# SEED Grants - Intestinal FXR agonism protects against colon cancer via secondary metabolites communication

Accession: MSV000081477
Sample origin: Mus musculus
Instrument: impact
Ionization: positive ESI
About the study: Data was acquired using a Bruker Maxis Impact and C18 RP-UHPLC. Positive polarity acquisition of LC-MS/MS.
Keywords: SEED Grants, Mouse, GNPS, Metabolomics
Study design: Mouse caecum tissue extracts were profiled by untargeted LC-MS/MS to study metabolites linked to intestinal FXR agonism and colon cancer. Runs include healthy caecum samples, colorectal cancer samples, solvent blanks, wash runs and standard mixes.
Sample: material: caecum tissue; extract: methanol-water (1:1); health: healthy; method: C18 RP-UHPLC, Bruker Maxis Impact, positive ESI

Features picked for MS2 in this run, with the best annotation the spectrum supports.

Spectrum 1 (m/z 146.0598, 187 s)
89.0404	35
90.0457	73
91.0546	930	C7H7+ (C2HNO lost)
92.0575	142
116.0498	22
117.0570	999
118.0636	688	C8H8N+ (CO lost)
119.0679	65
ID: Ion formula C9H8NO+; adduct and structure open. Confidence 1.00.

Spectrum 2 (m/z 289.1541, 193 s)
130.0650	356	C9H8N+
132.0437	227	C8H6NO+
132.0804	110	C9H10N+
146.0582	107	C9H8NO+
158.0595	999	C10H8NO+
159.0643	159
160.0759	190	C10H10NO+
187.0850	111	C11H11N2O+
243.1493	296	C15H19N2O+ (CH2O2 lost)
289.1516	156	precursor
ID: Ion C16H21N2O3+, likely [M+H]+ of C16H20N2O3; structure open. Class: Carboxylic acids and derivatives. Confidence 0.77.

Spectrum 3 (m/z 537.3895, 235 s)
129.1017	225	C6H13N2O+
130.0860	226	C6H12NO2+
147.1123	381	C6H15N2O2+
337.2504	176	C19H33N2O3+
483.3580	178	C30H47N2O3+ (3 H2O lost)
501.3679	513	C30H49N2O4+ (2 H2O lost)
502.3688	186
519.3787	364	C30H51N2O5+ (H2O lost)
520.3821	139
537.3884	999	precursor
ID: Ion C30H53N2O6+, likely [M+H]+ of C30H52N2O6; structure open. Class: Steroids and steroid derivatives. Confidence 0.97.

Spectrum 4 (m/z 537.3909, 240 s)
129.1025	340	C6H13N2O+
130.0860	307	C6H12NO2+
147.1125	561	C6H15N2O2+
183.1023	211	C10H15O3+
337.2523	201
483.3575	699	C30H47N2O3+ (3 H2O lost)
501.3649	621	C30H49N2O4+ (2 H2O lost)
519.3790	325	C30H51N2O5+ (H2O lost)
520.3797	227
537.3892	999	precursor
ID: Ion C30H53N2O6+, likely [M+H]+ of C30H52N2O6; structure open. Class: Steroids and steroid derivatives. Confidence 0.94.
Structure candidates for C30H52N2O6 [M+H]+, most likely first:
Lys-CA, CC(CCC(=O)NC(CCCCN)C(=O)O)C1CCC2C3C(O)CC4CC(O)CCC4(C)C3CC(O)C12C (0.09)
Lys-bMCA, CC(CCC(=O)NC(CCCCN)C(=O)O)C1CCC2C3C(O)C(O)C4CC(O)CCC4(C)C3CCC12C (in silico) (0.07)
other (0.84)

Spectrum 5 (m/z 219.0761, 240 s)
104.0521	120
128.0493	363	C9H6N+ (C2H5NO3 lost)
130.0657	995	C9H8N+ (C2H3NO3 lost)
131.0693	136
132.0433	999	C8H6NO+ (C3H5NO2 lost)
133.0486	214
146.0604	320	C9H8NO+ (C2H3NO2 lost)
156.0443	266	C10H6NO+ (CH5NO2 lost)
157.0733	167
173.0712	135	C10H9N2O+ (CH2O2 lost)
ID: Ion C11H11N2O3+, likely [M+H]+ of C11H10N2O3; structure open. Confidence 0.89.

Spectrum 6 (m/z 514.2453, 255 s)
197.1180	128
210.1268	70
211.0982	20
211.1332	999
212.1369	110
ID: Unassigned.

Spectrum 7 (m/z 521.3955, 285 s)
129.1010	222	C6H13N2O+
130.0841	188	C6H12NO2+
147.1127	500	C6H15N2O2+
211.0976	351
339.2693	168
485.3738	999	C30H49N2O3+ (2 H2O lost)
486.3793	328
503.3843	728	C30H51N2O4+ (H2O lost)
504.3882	254
521.3940	807	precursor
ID: Ion C30H53N2O5+, likely [M+H]+ of C30H52N2O5; structure open. Class: Steroids and steroid derivatives. Confidence 0.94.
Structure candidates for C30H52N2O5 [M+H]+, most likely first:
CC(CCC(=O)NC(CCCCN)C(=O)O)C1CCC2C3C(O)CC4CCCCC4(C)C3CC(O)C12C (in silico) (0.14)
Lys-DCA, CC(CCC(=O)NC(CCCCN)C(=O)O)C1CCC2C3CCC4CC(O)CCC4(C)C3CC(O)C12C (0.07)
CC(CCC(=O)NCCCCC(N)C(=O)O)C1CCC2C3C(O)CC4CC(O)CCC4(C)C3CCC12C (in silico) (0.05)
other (0.74)

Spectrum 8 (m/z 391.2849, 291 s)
135.1187	311
147.1146	577	C11H15+
159.1161	645	C12H15+
161.1313	491	C12H17+
173.1334	579	C13H17+
195.1367	252	C12H19O2+
199.1475	367	C15H19+
213.1675	348
337.2537	720	C24H33O+ (3 H2O lost)
355.2623	999	C24H35O2+ (2 H2O lost)
ID: Ion C24H39O4+, likely [M+H]+ of C24H38O4; structure open. Class: Steroids and steroid derivatives. Confidence 0.78.
Structure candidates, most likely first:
CC(CCC(=O)O)C1CCC2C3CC(=O)C4CC(O)CCC4(C)C3CCC12C as [M+H]+ (0.16)
3beta,7beta-Dihydroxychol-5-en-24-oic Acid, CC(CCC(=O)O)C1CCC2C3C(O)C=C4CC(O)CCC4(C)C3CCC12C as [M+H]+ (0.06)
Muricholic acid, CC(CCC(=O)O)C1CCC2C3C(O)C(O)C4CC(O)CCC4(C)C3CCC12C as [M+H-H2O]+ (0.04)
12alpha-hydroxy-3-oxo-5beta-cholan-24-oate, CC(CCC(=O)O)C1CCC2C3CCC4CC(=O)CCC4(C)C3CC(O)C12C as [M+H]+ (0.04)
other (0.70)

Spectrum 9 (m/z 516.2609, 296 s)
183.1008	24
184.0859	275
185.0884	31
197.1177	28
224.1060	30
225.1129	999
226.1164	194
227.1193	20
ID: Unknown.

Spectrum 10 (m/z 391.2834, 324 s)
121.1015	219	C9H13+
145.1004	227	C11H13+
159.1152	335	C12H15+
201.1628	245	C15H21+
213.1623	220	C16H21+
215.1785	999	C16H23+
309.2569	284	C23H33+ (CH6O4 lost)
327.2675	560	C23H35O+ (CH2O2 + H2O lost)
337.2506	294	C24H33O+ (3 H2O lost)
355.2601	472	C24H35O2+ (2 H2O lost)
ID: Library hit: 12-Ketolithocholic acid; C24H38O4; [M+H]+; CC(CCC(=O)O)C1CCC2C3CCC4CC(O)CCC4(C)C3CC(=O)C12C. Compound class: Steroids and steroid derivatives.

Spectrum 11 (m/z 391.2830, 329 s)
105.0699	197	C8H9+
133.1007	230	C10H13+
145.1009	213	C11H13+
147.1165	228	C11H15+
159.1156	679	C12H15+
161.1323	192	C12H17+
173.1318	234	C13H17+
199.1472	211	C15H19+
355.2627	999	C24H35O2+ (2 H2O lost)
373.2752	216	C24H37O3+ (H2O lost)
ID: Ion C24H39O4+, likely [M+H]+ of C24H38O4; structure open. Class: Steroids and steroid derivatives. Confidence 0.80.
Structure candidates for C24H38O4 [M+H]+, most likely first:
CC(CCC(=O)O)C1CCC2C3CC(=O)C4CC(O)CCC4(C)C3CCC12C (0.09)
3beta,7beta-Dihydroxychol-5-en-24-oic Acid, CC(CCC(=O)O)C1CCC2C3C(O)C=C4CC(O)CCC4(C)C3CCC12C (0.05)
other (0.86)

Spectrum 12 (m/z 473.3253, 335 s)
121.0997	537	C9H13+
147.1159	340	C11H15+
149.1297	352
157.1005	313	C12H13+
159.1169	452	C12H15+
173.1341	381
177.1631	999	C13H21+
183.1028	494	C10H15O3+
189.1621	281	C14H21+
197.1188	821
ID: Ion formula C29H45O5+; adduct and structure open. Confidence 0.95.

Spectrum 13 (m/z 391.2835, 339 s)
145.1005	685	C11H13+
149.1315	228	C11H17+
199.1471	333	C15H19+
201.1630	250	C15H21+
213.1624	266	C16H21+
215.1785	279	C16H23+
309.2565	999	C23H33+ (CH6O4 lost)
310.2607	196
337.2528	198	C24H33O+ (3 H2O lost)
355.2629	471	C24H35O2+ (2 H2O lost)
ID: 12-Ketolithocholic acid, C24H38O4, [M+H]+, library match (level 2). SMILES O=C(O)CCC(C)C1CCC2C3CCC4CC(O)CCC4(C)C3CC(=O)C12C Isomers are not excluded. (Steroids and steroid derivatives)

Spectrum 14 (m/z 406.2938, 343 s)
147.1146	397	C11H15+
161.1330	334	C12H17+
325.2530	530	C23H33O+ (CH7NO3 lost)
331.3112	350
334.2511	295	C24H32N+ (H8O4 lost)
352.2624	579	C24H34NO+ (3 H2O lost)
353.2473	348	C24H33O2+ (2 H2O + NH3 lost)
370.2738	999	C24H36NO2+ (2 H2O lost)
371.2628	269
388.2854	284	C24H38NO3+ (H2O lost)
ID: Ion formula C24H40NO4+; adduct and structure open. Class: Steroids and steroid derivatives. Confidence 1.00.

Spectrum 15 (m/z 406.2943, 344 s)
145.1007	186	C11H13+
147.1154	290	C11H15+
240.1747	241
334.2536	306	C24H32N+ (H8O4 lost)
352.2611	794	C24H34NO+ (3 H2O lost)
353.2639	189
355.2642	337
370.2713	999	C24H36NO2+ (2 H2O lost)
371.2743	275
388.2837	306	C24H38NO3+ (H2O lost)
ID: Ion formula C24H40NO4+; adduct and structure open. Class: Steroids and steroid derivatives. Confidence 1.00.
Structure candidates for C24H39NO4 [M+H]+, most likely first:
CC(CCC(=O)O)C1CCC2C3C(=NO)CC4CC(O)CCC4(C)C3CCC12C (0.17)
CC(CCC(=O)O)C1CCC2C3CCC4CC(O)CCC4(C)C3CC(=O)NC12C (0.07)
CC(CCC(=O)O)C1CCC2C3CCC4CC(O)CCC4(C)C3CC(=NO)C12C (in silico) (0.03)
other (0.73)

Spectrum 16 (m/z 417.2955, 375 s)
106.0492	636	C3H8NO3+
107.0853	117	C8H11+
116.0320	266	C4H6NO3+
145.0600	999	C5H9N2O3+
163.0680	120
219.2090	145	C16H27+
237.2207	919	C16H29O+
238.2225	195
266.2474	521	C17H32NO+
267.2519	95
ID: Ion C21H41N2O6+, likely [M+H]+ of C21H40N2O6; structure open. Confidence 0.92.
Structure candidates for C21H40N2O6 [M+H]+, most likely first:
CCCCCCCCCCCCCC(O)CC(=O)NCC(=O)NC(CO)C(=O)O (in silico) (0.13)
CC(C)CCCCCCCCCCC(O)CC(=O)NCC(=O)NC(CO)C(=O)O (in silico) (0.07)
other (0.80)

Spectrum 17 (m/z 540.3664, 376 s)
120.0799	518	C8H10N+
166.0850	999	C9H12NO2+
167.0888	116
215.1780	137	C16H23+
229.1581	139	C16H21O+
321.2559	370	C24H33+
339.2668	545	C24H35O+
340.2702	151
504.3441	418	C33H46NO3+ (2 H2O lost)
505.3488	165
ID: [M+H]+ of Phe-DCA (C33H49NO5); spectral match. CC(CCC(=O)NC(Cc1ccccc1)C(=O)O)C1CCC2C3CCC4CC(O)CCC4(C)C3CC(O)C12C The spectrum does not separate it from Phenylalanine conjugated chenodeoxycholic acid (CC(CCC(=O)NC(Cc1ccccc1)C(=O)O)C1CCC2C3C(O)CC4CC(O)CCC4(C)C3CCC12C).

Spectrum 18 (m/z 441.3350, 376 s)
107.0852	659	C8H11+
109.0989	613	C8H13+
121.1005	576	C9H13+
133.1000	507	C10H13+
149.1299	953	C11H17+
173.1335	752	C13H17+
175.1468	616	C13H19+
177.1635	602	C13H21+
187.1470	999	C14H19+
201.1616	708	C15H21+
ID: Ion formula C29H45O3+; adduct and structure open. Confidence 1.00.

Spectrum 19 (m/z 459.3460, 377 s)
123.1171	423	C9H15+
133.1003	513	C10H13+
145.1010	423	C11H13+
149.1320	544	C11H17+
159.1165	365	C12H15+
173.1309	559	C13H17+
177.1632	442	C13H21+
187.1466	999	C14H19+
201.1642	538	C15H21+
233.1528	841	C15H21O2+
ID: Ion C29H47O4+, likely [M+H]+ of C29H46O4; structure open. Class: Prenol lipids. Confidence 0.96.

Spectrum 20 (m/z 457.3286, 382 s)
145.0995	436	C11H13+
149.0947	999	C10H13O+
161.1312	406	C12H17+
175.1468	527	C13H19+
185.1312	869	C14H17+
187.1463	599	C14H19+
189.1640	482	C14H21+
199.1458	386	C15H19+
231.1362	543	C15H19O2+
233.1539	360	C15H21O2+
ID: Ion C29H45O4+, likely [M+H]+ of C29H44O4; structure open. Confidence 0.84.
Structure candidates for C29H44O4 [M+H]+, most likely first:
30-Norhederagenin, C=C1CCC2(C(=O)O)CCC3(C)C(=CCC4C5(C)CCC(O)C(C)(CO)C5CCC43C)C2C1 (0.11)
CC(C)=CCCC1=C2C(CC3(C)C2CC(O)C2C4(C)CCC(O)C(C)C4CCC23C)OC1=O (0.04)
other (0.85)

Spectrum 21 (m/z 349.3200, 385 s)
149.1065	664	C9H13N2+
150.1107	128
151.1196	39
163.1198	36
331.3087	999	C22H39N2+ (H2O lost)
332.3131	250
333.3203	64
349.3203	106	precursor
ID: Ion C22H41N2O+, likely [M+H]+ of C22H40N2O; structure open. Confidence 0.85.

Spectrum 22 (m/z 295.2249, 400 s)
91.0540	271	C7H7+
93.0692	362	C7H9+
105.0690	361	C8H9+
109.1004	263	C8H13+
119.0839	225	C9H11+
133.1020	224	C10H13+
147.1167	229	C11H15+
151.1107	999	C10H15O+
163.1108	441	C11H15O+
277.2159	340	C18H29O2+ (H2O lost)
ID: Ion formula C18H31O3+; adduct and structure open. Confidence 1.00.

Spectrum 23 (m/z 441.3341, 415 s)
121.1003	112	C9H13+
135.1166	135	C10H15+
137.0939	112	C9H13O+
161.1318	173	C12H17+
175.1463	241	C13H19+
177.1611	136	C13H21+
193.1575	134	C13H21O+
231.1715	147	C16H23O+
423.3242	280	C29H43O2+ (H2O lost)
441.3332	999	precursor
ID: Ion formula C29H45O3+; adduct and structure open. Confidence 1.00.

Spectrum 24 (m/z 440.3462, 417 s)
113.0703	501	C5H9N2O+
120.0798	176
121.1015	137	C9H13+
135.1165	128	C10H15+
149.1301	185	C11H17+
159.0749	999	C6H11N2O3+
247.2411	167	C18H31+
265.2502	254	C18H33O+
340.3194	128
423.3189	133	C24H43N2O4+ (NH3 lost)
ID: Tentative: FA 18:1 amide of citrulline (C24H45N3O4, [M+H]+). Belongs to N-acyl amide.

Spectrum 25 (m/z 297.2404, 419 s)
93.0699	289	C7H9+
95.0854	426	C7H11+
105.0698	225	C8H9+
109.1025	184	C8H13+
113.0600	151	C6H9O2+
121.0994	401	C9H13+
135.1172	148	C10H15+
153.1290	148
169.1579	211	C11H21O+
183.1358	999	C11H19O2+
ID: Ion formula C18H33O3+; adduct and structure open. Confidence 1.00.

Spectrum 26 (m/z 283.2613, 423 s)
81.0697	276	C6H9+
93.0709	416	C7H9+
95.0843	487	C7H11+
107.0846	847	C8H11+
109.1000	367	C8H13+
111.0785	250	C7H11O+
121.1008	999	C9H13+
135.1163	550	C10H15+
149.1341	292
153.1278	255	C10H17O+
ID: Ion formula C18H35O2+; adduct and structure open. Class: Fatty Acyls. Confidence 1.00.

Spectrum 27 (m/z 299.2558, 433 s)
81.0691	272	C6H9+
95.0858	999	C7H11+
105.0691	334	C8H9+
107.0844	446	C8H11+
109.0995	658	C8H13+
119.0837	410	C9H11+
123.1161	668	C9H15+
133.0998	312	C10H13+
141.1261	756	C9H17O+
253.2484	288	C17H33O+ (CH2O2 lost)
ID: Ion formula C18H35O3+; adduct and structure open. Class: Fatty Acyls. Confidence 1.00.

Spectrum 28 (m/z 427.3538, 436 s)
121.0998	855	C9H13+
133.0992	665	C10H13+
147.1161	768	C11H15+
161.1315	729	C12H17+
175.1467	864	C13H19+
177.1622	986	C13H21+
189.1618	999	C14H21+
201.1615	747	C15H21+
203.1781	717	C15H23+
409.3440	697	C29H45O+ (H2O lost)
ID: Ion formula C29H47O2+; adduct and structure open. Confidence 1.00.

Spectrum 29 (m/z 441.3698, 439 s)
135.1151	859	C10H15+
147.1151	681	C11H15+
149.1305	615	C11H17+
161.1310	810	C12H17+
163.1469	940	C12H19+
175.1469	738	C13H19+
189.1625	711	C14H21+
203.1786	891	C15H23+
215.1786	732	C16H23+
229.1934	999	C17H25+
ID: Soyaspongenol C, C30H48O2, [M+H]+, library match (level 2). SMILES CC1(C)C=CC2(C)CCC3(C)C(=CCC4C5(C)CCC(O)C(C)(CO)C5CCC43C)C2C1. (Lipids and lipid-like molecules > Prenol lipids)

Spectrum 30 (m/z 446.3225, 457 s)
119.0481	126	C8H7O+
123.0434	161	C7H7O2+
136.0737	999	C8H10NO+
137.0767	98
147.0414	98
151.0739	109	C9H11O2+
162.0194	50
165.0534	604	C9H9O3+
182.0795	204	C9H12NO3+
211.1310	101	C12H19O3+
ID: Ion formula C27H44NO4+; adduct and structure open. Class: Carboxylic acids and derivatives. Confidence 1.00.

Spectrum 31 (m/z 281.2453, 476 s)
91.0534	518	C7H7+
93.0692	429	C7H9+
95.0846	993	C7H11+
105.0694	919	C8H9+
107.0855	514	C8H11+
109.1006	862	C8H13+
119.0846	999	C9H11+
133.1004	992	C10H13+
147.1148	883	C11H15+
161.1303	649
ID: Ion formula C18H33O2+; adduct and structure open. Confidence 1.00.

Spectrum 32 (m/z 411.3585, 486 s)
109.1003	738	C8H13+
133.1000	640	C10H13+
135.1151	683	C10H15+
147.1162	626	C11H15+
161.1307	728	C12H17+
175.1459	975	C13H19+
177.1619	606	C13H21+
189.1617	875	C14H21+
191.1777	626	C14H23+
203.1771	999	C15H23+
ID: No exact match. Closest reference: Soyaspongenol C, CC1(C)C=CC2(C)CCC3(C)C(=CCC4C5(C)CCC(O)C(C)(CO)C5CCC43C)C2C1 ([M+H]+ 441.3727), shifted by -30.0106 (-CH2O). Ion C29H47O+, neutral C29H46O. The link is tentative.

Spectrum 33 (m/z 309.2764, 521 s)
95.0856	420	C7H11+
105.0692	557	C8H9+
107.0844	825	C8H11+
109.1013	404	C8H13+
119.0844	571	C9H11+
133.0994	999	C10H13+
135.1163	263	C10H15+
147.1167	650	C11H15+
175.1463	365
273.2534	364	C20H33+ (2 H2O lost)
ID: Ion formula C20H37O2+; adduct and structure open. Class: Fatty Acyls. Confidence 1.00.

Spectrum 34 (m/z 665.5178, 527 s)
252.2658	32
294.2793	55	C19H36NO+
298.2720	50	C18H36NO2+
312.2887	170	C19H38NO2+
313.2859	32
506.4901	128	C33H64NO2+
507.4920	31
524.4984	999	C33H66NO3+
525.5010	348
526.5056	83
ID: Ion C35H74N2O7P+, likely [M+H]+ of C35H73N2O7P; structure open. Class: Organic phosphoric acids and derivatives. Confidence 0.96.

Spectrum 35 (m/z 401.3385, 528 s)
95.0857	212	C7H11+
145.0974	168
147.1144	151	C11H15+
157.0981	170
159.1167	238	C12H15+
175.1089	350	C12H15O+
365.3150	246	C27H41+ (2 H2O lost)
366.3142	164
383.3253	547	C27H43O+ (H2O lost)
401.3377	999	precursor
ID: Ion formula C27H45O2+; adduct and structure open. Class: Steroids and steroid derivatives. Confidence 0.99.
Structure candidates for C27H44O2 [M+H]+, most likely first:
7-Oxocholesterol, CC(C)CCCC(C)C1CCC2C3C(=O)C=C4CC(O)CCC4(C)C3CCC12C (0.23)
alfacalcidol, C=C1C(=CC=C2CCCC3(C)C2CCC3C(C)CCCC(C)C)CC(O)CC1O (0.11)
7-Dehydrocholesterol 5,6-oxide, CC(C)CCCC(C)C1CCC2C3=CC4OC45CC(O)CCC5(C)C3CCC21C (0.06)
other (0.60)

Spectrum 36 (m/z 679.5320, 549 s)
100.0782	25
294.2787	60	C19H36NO+
295.2866	27
312.2882	159	C19H38NO2+
502.4909	28
520.5028	114
521.5057	26
538.5161	999	C34H68NO3+
539.5142	258	C33H67N2O3+
540.5234	73
ID: Ion C36H76N2O7P+, likely [M+H]+ of C36H75N2O7P; structure open. Class: Organic phosphoric acids and derivatives. Confidence 0.95.

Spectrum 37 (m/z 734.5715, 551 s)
264.2658	287	C18H34N+
265.2523	120	C18H33O+
282.2768	749	C18H36NO+
283.2796	146
300.2872	310	C18H38NO2+
536.4959	241	C34H66NO3+
537.5007	107
554.5101	999	C34H68NO4+
555.5133	428
572.5199	299	C34H70NO5+
ID: Ion C40H80NO10+, likely [M+H]+ of C40H79NO10; structure open. Class: Sphingolipids. Confidence 0.96.

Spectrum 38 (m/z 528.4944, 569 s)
240.2274	199
252.2651	393	C17H34N+
256.2640	221	C16H34NO+
264.1014	190
270.2773	671	C17H36NO+
271.2856	167
312.2860	254	C19H38NO2+
492.4733	481	C32H62NO2+ (2 H2O lost)
510.4837	999	C32H64NO3+ (H2O lost)
511.4873	292
ID: Ion C32H66NO4+, likely [M+H]+ of C32H65NO4; structure open. Class: Sphingolipids. Confidence 0.94.
